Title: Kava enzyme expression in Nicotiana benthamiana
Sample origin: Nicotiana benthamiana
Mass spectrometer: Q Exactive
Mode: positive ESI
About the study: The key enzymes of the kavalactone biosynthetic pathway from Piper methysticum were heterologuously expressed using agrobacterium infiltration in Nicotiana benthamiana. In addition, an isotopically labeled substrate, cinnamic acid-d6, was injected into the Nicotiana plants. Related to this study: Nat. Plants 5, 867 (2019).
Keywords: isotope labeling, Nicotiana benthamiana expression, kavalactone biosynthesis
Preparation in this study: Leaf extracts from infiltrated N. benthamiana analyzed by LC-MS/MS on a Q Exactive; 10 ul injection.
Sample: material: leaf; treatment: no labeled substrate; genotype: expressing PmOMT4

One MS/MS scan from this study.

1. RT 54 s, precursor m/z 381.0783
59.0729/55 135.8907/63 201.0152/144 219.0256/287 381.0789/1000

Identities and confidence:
1 (381.0783): Main product ions: 219.0256 C9H8NaO5+, 201.0152 C9H6NaO4+. Ion formula C15H18NaO10+; adduct and structure open. Confidence 0.91.
